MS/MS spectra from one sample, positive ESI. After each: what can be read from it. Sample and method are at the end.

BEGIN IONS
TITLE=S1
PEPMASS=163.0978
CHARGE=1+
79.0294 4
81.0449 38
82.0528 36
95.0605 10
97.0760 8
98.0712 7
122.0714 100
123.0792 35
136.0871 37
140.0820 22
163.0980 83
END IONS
Composition C8H11N4+; not identified further. (p = 1.00). Retention 720 s.

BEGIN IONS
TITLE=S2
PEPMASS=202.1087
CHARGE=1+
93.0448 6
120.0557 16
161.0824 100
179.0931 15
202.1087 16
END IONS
Composition C10H12N5+; not identified further. (p = 1.00). Retention 730 s.

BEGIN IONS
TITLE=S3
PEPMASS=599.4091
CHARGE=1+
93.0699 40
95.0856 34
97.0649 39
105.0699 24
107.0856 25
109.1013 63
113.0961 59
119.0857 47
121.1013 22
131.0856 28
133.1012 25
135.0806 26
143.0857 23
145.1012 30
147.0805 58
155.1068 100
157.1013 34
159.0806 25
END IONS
Composition C40H55O4+; not identified further. Class: Prenol lipids. (p = 0.92). Retention 660 s.

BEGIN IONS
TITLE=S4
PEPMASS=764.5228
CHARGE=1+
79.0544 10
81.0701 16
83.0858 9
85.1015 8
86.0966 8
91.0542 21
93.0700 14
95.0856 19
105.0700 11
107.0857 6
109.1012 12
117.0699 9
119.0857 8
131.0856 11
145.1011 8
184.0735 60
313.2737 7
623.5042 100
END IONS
Composition C43H75NO8P+; not identified further. Class: Glycerophospholipids. (p = 1.00). Retention 644 s.

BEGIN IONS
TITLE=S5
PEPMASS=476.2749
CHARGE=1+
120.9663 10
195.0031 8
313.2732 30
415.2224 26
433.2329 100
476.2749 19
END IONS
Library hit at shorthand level: LPE 16:0 | C21H44NO7P | [M+Na]+. Branching and the place of the chain on the backbone are not determined. Retention 610 s.

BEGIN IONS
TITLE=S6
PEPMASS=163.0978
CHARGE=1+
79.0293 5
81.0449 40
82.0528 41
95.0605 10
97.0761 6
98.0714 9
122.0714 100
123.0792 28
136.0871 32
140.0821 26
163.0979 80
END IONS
Composition C8H11N4+; not identified further. (p = 1.00). Retention 699 s.

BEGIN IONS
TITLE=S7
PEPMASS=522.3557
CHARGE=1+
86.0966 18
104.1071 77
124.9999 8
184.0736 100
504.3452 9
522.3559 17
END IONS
Level 3: LPC 18:1 | C26H52NO7P | [M+H]+. The chain is known only by its carbons and double bonds. Retention 622 s.

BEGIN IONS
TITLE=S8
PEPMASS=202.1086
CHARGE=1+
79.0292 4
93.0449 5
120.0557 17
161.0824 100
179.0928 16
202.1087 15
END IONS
Composition C10H12N5+; not identified further. (p = 1.00). Retention 699 s.

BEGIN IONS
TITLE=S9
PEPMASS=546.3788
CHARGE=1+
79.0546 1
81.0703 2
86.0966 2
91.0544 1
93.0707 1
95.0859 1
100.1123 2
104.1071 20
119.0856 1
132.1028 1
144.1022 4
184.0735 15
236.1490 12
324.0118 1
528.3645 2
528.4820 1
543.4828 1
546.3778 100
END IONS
LDGTS 22:6, C32H51NO6, [M+H]+; lyso-DGTS or lyso-DGTA betaine lipid by its class-specific fragments. Retention 614 s.

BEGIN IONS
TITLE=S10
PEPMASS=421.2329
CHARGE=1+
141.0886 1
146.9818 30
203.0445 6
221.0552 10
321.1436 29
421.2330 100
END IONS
Ion C18H39NaO7P+, likely [M+Na]+ of C18H39O7P; structure open. Class: Organic phosphoric acids and derivatives. (p = 1.00). Retention 625 s.
Chance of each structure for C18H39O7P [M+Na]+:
- Tri(butoxyethyl)phosphate, CCCCOCCOP(=O)(OCCOCCCC)OCCOCCCC (17%)
- none of these (83%)

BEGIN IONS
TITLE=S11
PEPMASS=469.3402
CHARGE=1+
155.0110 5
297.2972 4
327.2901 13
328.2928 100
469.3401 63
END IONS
No confident match or formula. Retention 620 s.

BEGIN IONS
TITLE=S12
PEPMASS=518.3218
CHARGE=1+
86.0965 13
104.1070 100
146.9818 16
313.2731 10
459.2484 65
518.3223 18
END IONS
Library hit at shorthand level: LPC 16:0 | C24H50NO7P | [M+Na]+. Branching and the place of the chain on the backbone are not determined. Class: lysophosphatidylcholine. Retention 614 s.

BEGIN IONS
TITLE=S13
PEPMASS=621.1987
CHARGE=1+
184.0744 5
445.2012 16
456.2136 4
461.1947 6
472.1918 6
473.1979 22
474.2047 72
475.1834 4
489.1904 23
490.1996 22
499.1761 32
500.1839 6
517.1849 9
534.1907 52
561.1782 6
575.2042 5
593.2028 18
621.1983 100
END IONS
Unassigned. Retention 648 s.

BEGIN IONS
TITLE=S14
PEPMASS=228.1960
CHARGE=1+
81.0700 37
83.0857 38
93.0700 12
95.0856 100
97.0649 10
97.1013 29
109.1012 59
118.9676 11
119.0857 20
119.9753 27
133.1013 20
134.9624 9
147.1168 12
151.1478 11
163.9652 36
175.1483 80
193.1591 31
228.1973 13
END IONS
Composition C13H26NO2+; not identified further. Class: Fatty Acyls. (p = 1.00). Retention 656 s.

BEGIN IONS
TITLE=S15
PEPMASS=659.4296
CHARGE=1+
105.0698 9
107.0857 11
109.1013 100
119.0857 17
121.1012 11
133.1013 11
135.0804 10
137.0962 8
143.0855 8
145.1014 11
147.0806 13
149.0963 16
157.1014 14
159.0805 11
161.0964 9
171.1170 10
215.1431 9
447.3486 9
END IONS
Level 2: Fucoxanthin | C42H58O6 | [M+H]+ | CC(=O)OC1CC(C)(C)C(=C=CC(C)=CC=CC(C)=CC=CC=C(C)C=CC=C(C)C(=O)CC23OC2(C)CC(O)CC3(C)C)C(C)(O)C1. Retention 678 s.

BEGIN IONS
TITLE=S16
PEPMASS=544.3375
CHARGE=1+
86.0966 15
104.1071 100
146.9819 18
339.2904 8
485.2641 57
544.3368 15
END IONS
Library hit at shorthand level: LPC 18:1 | C26H52NO7P | [M+Na]+. The chain is known only by its carbons and double bonds. Retention 620 s.

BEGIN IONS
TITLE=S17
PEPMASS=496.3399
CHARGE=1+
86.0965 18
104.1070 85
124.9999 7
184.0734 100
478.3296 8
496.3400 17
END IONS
Level 3: LPC 16:0 | C24H50NO7P | [M+H]+. Retention 613 s.

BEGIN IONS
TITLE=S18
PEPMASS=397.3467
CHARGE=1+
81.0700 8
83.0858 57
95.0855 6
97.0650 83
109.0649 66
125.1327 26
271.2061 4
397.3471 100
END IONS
Composition C28H45O+; not identified further. Class: Steroids and steroid derivatives. (p = 1.00). Retention 726 s.

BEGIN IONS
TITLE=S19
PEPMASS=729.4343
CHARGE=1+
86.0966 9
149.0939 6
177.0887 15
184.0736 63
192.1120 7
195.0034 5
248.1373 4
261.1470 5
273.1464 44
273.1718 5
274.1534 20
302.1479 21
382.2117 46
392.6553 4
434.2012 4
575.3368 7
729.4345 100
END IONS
Not annotated. Retention 628 s.

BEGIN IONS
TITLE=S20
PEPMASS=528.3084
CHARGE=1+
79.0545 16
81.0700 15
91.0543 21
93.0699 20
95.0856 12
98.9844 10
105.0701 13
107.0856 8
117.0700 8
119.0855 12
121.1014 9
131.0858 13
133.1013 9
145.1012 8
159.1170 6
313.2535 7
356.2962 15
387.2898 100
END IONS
Fragments are those of a lysophosphatidylethanolamine. Mass fits LPE 22:5, C27H46NO7P, as [M+H]+. Double-bond position and branching are not determined. Retention 612 s.

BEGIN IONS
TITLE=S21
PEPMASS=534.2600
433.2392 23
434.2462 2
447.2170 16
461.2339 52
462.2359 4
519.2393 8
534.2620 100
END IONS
Unknown. Retention 696 s.

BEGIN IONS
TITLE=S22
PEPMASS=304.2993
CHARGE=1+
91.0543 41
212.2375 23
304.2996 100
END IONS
Composition C21H38N+; not identified further. Class: Benzene and substituted derivatives. (p = 0.92). Retention 612 s.

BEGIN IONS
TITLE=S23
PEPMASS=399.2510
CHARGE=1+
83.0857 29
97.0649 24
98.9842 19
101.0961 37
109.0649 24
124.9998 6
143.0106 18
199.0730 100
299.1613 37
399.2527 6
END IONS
Level 3: C18H39O7P | [M+H]+ | Tri(butoxyethyl)phosphate or isomer | CCCCOCCOP(=O)(OCCOCCCC)OCCOCCCC. Retention 625 s.

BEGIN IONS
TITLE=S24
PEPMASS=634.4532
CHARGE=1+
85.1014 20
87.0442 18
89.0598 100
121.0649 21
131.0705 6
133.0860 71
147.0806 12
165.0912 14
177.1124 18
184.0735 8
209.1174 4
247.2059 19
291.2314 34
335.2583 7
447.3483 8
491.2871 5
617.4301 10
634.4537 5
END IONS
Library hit: Nonoxynol-9; C33H60O10; [M+NH4]+; C(COc1ccc(CCCCCCCCC)cc1)OCCOCCOCCOCCOCCOCCOCCOCCO. Isomers are not excluded. (Benzenoids / Phenol ethers). Retention 639 s.

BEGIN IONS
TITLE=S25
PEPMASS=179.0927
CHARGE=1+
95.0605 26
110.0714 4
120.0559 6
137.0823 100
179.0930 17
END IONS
Composition C8H11N4O+; not identified further. (p = 1.00). Retention 726 s.

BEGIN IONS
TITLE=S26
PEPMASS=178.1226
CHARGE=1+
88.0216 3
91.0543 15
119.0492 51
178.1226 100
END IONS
Composition C11H16NO+; not identified further. (p = 1.00). Retention 877 s.
Chance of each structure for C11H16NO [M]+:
- trimethyl(phenacyl)azanium, C[N+](C)(C)CC(=O)c1ccccc1 (51%)
- none of these (49%)

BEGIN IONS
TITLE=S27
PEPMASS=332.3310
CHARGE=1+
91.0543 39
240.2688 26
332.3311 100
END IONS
Benzyl-dimethyl-tetradecylammonium, CCCCCCCCCCCCCC[N+](C)(C)Cc1ccccc1 or a close isomer (C23H42N, [M]+). Class: Benzene and substituted derivatives. (p = 0.98). Retention 753 s.
Chance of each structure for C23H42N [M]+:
- Benzyl-dimethyl-tetradecylammonium, CCCCCCCCCCCCCC[N+](C)(C)Cc1ccccc1 (98%)
- none of these (2%)

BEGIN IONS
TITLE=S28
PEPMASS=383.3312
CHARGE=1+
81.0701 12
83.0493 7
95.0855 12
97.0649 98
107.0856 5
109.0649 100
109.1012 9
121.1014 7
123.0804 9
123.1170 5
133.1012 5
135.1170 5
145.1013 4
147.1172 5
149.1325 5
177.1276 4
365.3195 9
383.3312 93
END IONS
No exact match. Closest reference: Brassicasterol, CC(C)C(C)C=CC(C)C1CCC2C3CC=C4CC(O)CCC4(C)C3CCC12C ([M+H]+ 399.3621), shifted by -16.0313 (-CH4). (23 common, 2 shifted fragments) Ion C27H43O+, neutral C27H42O. The scaffold is a hypothesis. Retention 652 s.

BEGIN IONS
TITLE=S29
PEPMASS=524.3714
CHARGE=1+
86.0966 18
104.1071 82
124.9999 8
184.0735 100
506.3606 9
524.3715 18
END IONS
[M+H]+ of LPC 18:0, C26H54NO7P (rule-based lipid annotation). The spectrum gives chain length, not branching or attachment site. Retention 647 s.

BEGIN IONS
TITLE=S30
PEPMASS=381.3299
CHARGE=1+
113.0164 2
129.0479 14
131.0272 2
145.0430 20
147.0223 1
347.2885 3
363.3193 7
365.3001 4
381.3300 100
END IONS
No annotation. Retention 615 s.

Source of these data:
Source given for the study: environmental samples
Mass spectrometer: Q Exactive
Sample: method: C18 reverse phase, positive ESI, Q Exactive; material: seawater dissolved organic matter; extract: PPL solid-phase extraction, methanol elution
Study: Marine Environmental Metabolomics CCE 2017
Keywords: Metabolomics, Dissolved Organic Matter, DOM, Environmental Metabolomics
